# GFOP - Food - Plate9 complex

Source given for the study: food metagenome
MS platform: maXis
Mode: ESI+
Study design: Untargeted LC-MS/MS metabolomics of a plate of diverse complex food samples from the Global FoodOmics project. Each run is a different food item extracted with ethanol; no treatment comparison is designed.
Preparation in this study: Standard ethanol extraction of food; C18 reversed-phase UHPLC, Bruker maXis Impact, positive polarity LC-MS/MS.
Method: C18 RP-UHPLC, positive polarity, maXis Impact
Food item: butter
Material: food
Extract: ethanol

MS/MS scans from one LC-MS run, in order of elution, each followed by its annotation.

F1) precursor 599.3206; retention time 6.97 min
155.012		15 = C3H8O5P+
339.292		100 = C21H39O3+
340.296		26
Annotation?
Ion C27H52O12P+, likely [M+H]+ of C27H51O12P; structure open. Class: Glycerophospholipids. Confidence 0.99.

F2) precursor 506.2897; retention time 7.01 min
81.071		5 = C6H9+
95.087		9 = C7H11+
109.102		6 = C8H13+
137.134		4 = C10H17+
263.236		5
306.281		7 = C20H36NO+
332.297		6 = C22H38NO+ (C2H7O7P lost)
363.290		17 = C23H39O3+ (CH6NO5P lost)
365.270		100 = C22H37O4+ (C2H8NO4P lost)
366.275		22
What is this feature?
The ion is C24H45NO8P+. Class: Glycerophospholipids. Confidence 0.93.

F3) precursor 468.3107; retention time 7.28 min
98.986		6
155.012		6 = C3H8O5P+
216.066		5
296.295		13
297.299		5
327.291		100 = C20H39O3+ (C2H8NO4P lost)
328.295		25
What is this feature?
lysophosphatidylethanolamine; LPE 17:0; C22H46NO7P; [M+H]+.

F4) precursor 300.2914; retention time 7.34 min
95.084		5
109.104		4
137.133		6 = C10H17+ (C8H21NO2 lost)
149.017		6
186.224		7 = C12H28N+ (C6H10O2 lost)
283.264		100 = C18H35O2+ (NH3 lost)
284.267		14
298.349		31
Annotation?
The ion is C18H38NO2+. Confidence 0.99.

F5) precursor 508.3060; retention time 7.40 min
104.108		5 = C5H14NO+
111.117		6 = C8H15+
135.114		8
184.075		5 = C5H15NO4P+
265.251		7
308.296		10 = C20H38NO+
339.292		9 = C21H39O3+ (C3H8NO5P lost)
365.307		4 = C23H41O3+ (CH6NO5P lost)
367.288		100 = C22H39O4+ (C2H8NO4P lost)
368.290		25
What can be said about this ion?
Ion C24H47NO8P+, likely [M+H]+ of C24H46NO8P; structure open. Class: Glycerophospholipids. Confidence 0.95.
Chance of each structure for C24H46NO8P [M+H]+: CCCCCCCCC=CCCCCCCCC(=O)OCC(COP(=O)(O)OCCN)OC=O (in silico), p=7%; CCCCCCCCC=CCCCCCCCC(=O)OC(COC=O)COP(=O)(O)OCCN (in silico), p=4%; none of these, p=89%

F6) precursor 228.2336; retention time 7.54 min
88.077		10
102.093		14 = C5H12NO+ (C9H18 lost)
130.123		4 = C7H16NO+ (C7H14 lost)
149.013		4
228.233		100 = C14H30NO+ precursor
Best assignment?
Ion C14H30NO+, likely [M+H]+ of C14H29NO; structure open. Confidence 0.91.
Chance of each structure for C14H29NO [M+H]+: N-heptylheptanamide, CCCCCCCNC(=O)CCCCCC, p=30%; Tetradecanamide, CCCCCCCCCCCCCC(N)=O, p=21%; N-nonylpentanamide, CCCCCCCCCNC(=O)CCCC, p=15%; N-decylbutanamide, CCCCCCCCCCNC(=O)CCC, p=6%; none of these, p=28%

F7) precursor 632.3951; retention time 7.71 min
109.102		7 = C8H13+
155.111		11
173.122		7
184.075		73 = C5H15NO4P+
263.238		6 = C18H31O+
306.281		7 = C20H36NO+
337.275		10 = C21H37O3+
491.375		100 = C30H51O5+ (C2H8NO4P lost)
492.379		33
493.371		6
Identity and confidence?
The ion is C32H59NO9P+. Class: Glycerophospholipids. Confidence 0.97.

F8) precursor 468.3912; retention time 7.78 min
89.061		53
133.087		100
134.091		12
177.114		31
195.124		11 = C8H19O5+
239.151		12 = C10H23O6+
283.176		65 = C12H27O7+ (C12H27N lost)
284.180		12
294.318		5
Best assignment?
Ion C24H54NO7+, likely [M+NH4]+ of C24H50O7; structure open. Class: Organooxygen compounds. Confidence 0.94.
Chance of each structure for C24H50O7 [M+NH4]+: Hexaethylene glycol monododecyl ether, CCCCCCCCCCCCOCCOCCOCCOCCOCCOCCO, p=30%; CCCCCCCCCCC(C)OCCOCCOCCOCCOCCOCCO (in silico), p=7%; CC(C)CC(C)CC(CC(C)C)OCCOCCOCCOCCOCCOCCO, p=7%; none of these, p=56%

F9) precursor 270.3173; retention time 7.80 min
71.087		5 = C5H11+ (C13H29N lost)
72.090		1
85.102		10 = C6H13+ (C12H27N lost)
86.107		1
149.015		1
167.023		1
270.317		100 = C18H40N+ precursor
Identity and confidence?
The ion is C18H40N+. Class: Organonitrogen compounds. Confidence 1.00.

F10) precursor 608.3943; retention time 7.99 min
109.102		14 = C8H13+
155.108		7 = C9H15O2+
173.118		9 = C9H17O3+
184.074		6 = C5H15NO4P+
198.150		6 = C11H20NO2+
239.239		8 = C16H31O+
313.275		6 = C19H37O3+
467.375		100 = C28H51O5+ (C2H8NO4P lost)
468.380		36
469.381		6
What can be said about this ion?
The ion is C30H59NO9P+. Class: Glycerophospholipids. Confidence 1.00.

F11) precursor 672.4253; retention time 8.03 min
146.982		28 = C2H5NaO4P+
184.076		20 = C12H10NO+
309.281		10 = C20H37O2+
467.380		14
478.330		10
489.358		100 = C28H50NaO5+ (C5H14NO4P lost)
490.361		41
613.350		97 = C30H55NaO9P+ (C3H9N lost)
614.353		29
672.424		40 = C33H64NNaO9P+ precursor
Which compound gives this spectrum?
[M+Na]+ of PC 25:1;O, C33H64NO9P. Confidence 0.96.

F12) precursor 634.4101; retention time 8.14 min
109.102		12 = C8H13+
155.108		6 = C9H15O2+
173.119		6 = C9H17O3+
229.145		5 = C12H21O4+
265.253		8
339.291		5 = C21H39O3+
493.391		100 = C30H53O5+ (C2H8NO4P lost)
494.395		30
495.399		7
Annotation?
The ion is C32H61NO9P+. Class: Glycerophospholipids. Confidence 0.98.
